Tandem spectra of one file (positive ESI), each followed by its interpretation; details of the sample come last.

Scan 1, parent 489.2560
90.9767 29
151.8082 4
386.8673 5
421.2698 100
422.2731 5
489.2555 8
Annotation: Unknown. Retention time: 6.8 min.

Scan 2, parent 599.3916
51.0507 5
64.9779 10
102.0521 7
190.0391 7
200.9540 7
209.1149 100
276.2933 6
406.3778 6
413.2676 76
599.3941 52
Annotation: Likely formula C34H56O7 ([M+Na]+, ion C34H56NaO7+). Likely class: Steroids and steroid derivatives. Retention time: 7.1 min.
Peaks: 599.3941 precursor; 209.1149 C10H18NaO3+

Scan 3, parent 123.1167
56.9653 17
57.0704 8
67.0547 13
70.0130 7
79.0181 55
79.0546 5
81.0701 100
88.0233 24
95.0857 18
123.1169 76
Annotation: The ion is C9H15+. Retention time: 7.5 min.
Peaks: 123.1169 precursor; 95.0857 C7H11+ loss of C2H4; 81.0701 C6H9+ loss of C3H6; 79.0546 C6H7+ loss of C3H8; 67.0547 C5H7+ loss of C4H8; 57.0704 C4H9+ loss of C5H6

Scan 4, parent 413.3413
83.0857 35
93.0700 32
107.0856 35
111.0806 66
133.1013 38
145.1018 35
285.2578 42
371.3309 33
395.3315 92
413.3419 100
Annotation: The ion is C28H45O2+. Retention time: 8.9 min.
Peaks: 413.3419 precursor; 395.3315 C28H43O+ loss of H2O; 371.3309 C26H43O+ loss of C2H2O; 285.2578 C21H33+; 145.1018 C11H13+; 133.1013 C10H13+; 111.0806 C7H11O+; 107.0856 C8H11+; 93.0700 C7H9+; 83.0857 C6H11+

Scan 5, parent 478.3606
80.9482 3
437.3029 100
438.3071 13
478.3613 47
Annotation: Unassigned. Retention time: 6.8 min.

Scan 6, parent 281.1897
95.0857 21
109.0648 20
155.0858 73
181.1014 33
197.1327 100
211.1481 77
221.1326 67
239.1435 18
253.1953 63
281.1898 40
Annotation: The ion is C20H25O+. Likely class: Prenol lipids. May be an in-source fragment. Retention time: 5.9 min.
Peaks: 281.1898 precursor; 253.1953 C19H25+ loss of CO; 239.1435 C17H19O+ loss of C3H6; 221.1326 C17H17+ loss of C3H8O; 211.1481 C16H19+ loss of C4H6O; 197.1327 C15H17+ loss of C5H8O; 181.1014 C14H13+; 155.0858 C12H11+; 109.0648 C7H9O+; 95.0857 C7H11+

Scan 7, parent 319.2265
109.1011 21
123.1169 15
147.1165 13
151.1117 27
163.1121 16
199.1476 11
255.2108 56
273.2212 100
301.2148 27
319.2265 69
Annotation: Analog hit: 7-hydroxy-1,4a-dimethyl-9-oxo-7-propan-2-yl-2,3,4,4b,5,6,10,10a-octahydrophenanthrene-1-carboxylic acid | CC(C)C1(O)C=C2C(=O)CC3C(C)(C(=O)O)CCCC3(C)C2CC1 | [M+H-H2O]+ | delta +2.0157 | +H2. That gives C20H31O3+. The formula is firmer than the structure. Retention time: 6.6 min.
Peaks: 319.2265 precursor; 273.2212 C19H29O+ loss of CH2O2; 255.2108 C19H27+ loss of CH2O2 + H2O; 199.1476 C15H19+; 163.1121 C11H15O+; 151.1117 C10H15O+; 147.1165 C11H15+; 123.1169 C9H15+; 109.1011 C8H13+

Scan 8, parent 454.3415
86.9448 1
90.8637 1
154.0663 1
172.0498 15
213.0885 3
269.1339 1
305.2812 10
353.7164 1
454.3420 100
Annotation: Unknown. Retention time: 8.5 min.

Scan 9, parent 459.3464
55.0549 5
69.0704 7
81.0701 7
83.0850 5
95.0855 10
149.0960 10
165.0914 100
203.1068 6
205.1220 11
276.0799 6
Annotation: Likely formula C29H46O4 ([M+H]+, ion C29H47O4+). Likely class: Prenol lipids. Retention time: 8.5 min.
Peaks: 205.1220 C13H17O2+; 203.1068 C13H15O2+; 165.0914 C10H13O2+; 149.0960 C10H13O+; 95.0855 C7H11+; 83.0850 C6H11+; 81.0701 C6H9+; 69.0704 C5H9+; 55.0549 C4H7+
Possible structures for C29H46O4 [M+H]+ (probability): CC(=CCCC(C)CCCC(C)CCCC1(C)CCc2c(C)c(O)c(C)c(C)c2O1)C(=O)O (in silico) 9%; Cc1c(C)c2c(c(C=O)c1O)CCC(C)(C(=O)CCC(C)CCCC(C)CCCC(C)C)O2 7%; Cc1c(C)c2c(c(C)c1OCCCCC(=O)O)CCC(C)(C=CCC(C)CCCC(C)C)O2 4%; not listed 80%

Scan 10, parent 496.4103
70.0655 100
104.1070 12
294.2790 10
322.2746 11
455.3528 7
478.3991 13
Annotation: Ion formula probably C28H54N3O4+. Retention time: 7.5 min.
Peaks: 478.3991 C28H52N3O3+ loss of H2O; 322.2746 C20H36NO2+; 294.2790 C19H36NO+; 104.1070 C5H14NO+; 70.0655 C4H8N+

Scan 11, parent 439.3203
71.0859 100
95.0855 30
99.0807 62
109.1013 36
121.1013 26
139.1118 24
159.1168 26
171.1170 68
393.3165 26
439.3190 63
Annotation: The ion is C29H43O3+. Retention time: 5.9 min.
Peaks: 439.3190 precursor; 393.3165 C28H41O+ loss of CH2O2; 171.1170 C13H15+; 159.1168 C12H15+; 139.1118 C9H15O+; 121.1013 C9H13+; 109.1013 C8H13+; 99.0807 C6H11O+; 95.0855 C7H11+; 71.0859 C5H11+

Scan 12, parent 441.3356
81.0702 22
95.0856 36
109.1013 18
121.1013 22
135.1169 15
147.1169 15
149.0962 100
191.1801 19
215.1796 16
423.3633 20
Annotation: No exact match. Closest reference: Trametenolic acid, CC(C)=CCCC(C(=O)O)C1CCC2(C)C3=C(CCC12C)C1(C)CCC(O)C(C)(C)C1CC3 ([M+H-H2O]+ 439.3571), shifted by +1.9793 (+O -CH2). That gives C29H45O3+. The link is tentative. Retention time: 6.4 min.
Peaks: 191.1801 C14H23+; 149.0962 C10H13O+; 147.1169 C11H15+; 135.1169 C10H15+; 121.1013 C9H13+; 109.1013 C8H13+; 95.0856 C7H11+; 81.0702 C6H9+

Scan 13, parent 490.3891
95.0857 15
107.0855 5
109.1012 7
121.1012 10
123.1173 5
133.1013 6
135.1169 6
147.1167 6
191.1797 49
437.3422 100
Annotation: Likely formula C30H48O4 ([M+NH4]+, ion C30H52NO4+). Retention time: 6.2 min.
Peaks: 437.3422 C30H45O2+ loss of 2 H2O + NH3; 191.1797 C14H23+; 147.1167 C11H15+; 135.1169 C10H15+; 133.1013 C10H13+; 123.1173 C9H15+; 121.1012 C9H13+; 109.1012 C8H13+; 107.0855 C8H11+; 95.0857 C7H11+

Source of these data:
Organism: Rattus norvegicus
MS platform: Q Exactive
Preparation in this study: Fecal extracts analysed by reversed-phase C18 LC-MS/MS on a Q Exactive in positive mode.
Material: feces
Treatment: prebiotic diet
Setting: chronic disruption of rhythms
Study: ONR Primary - Rat - fecal
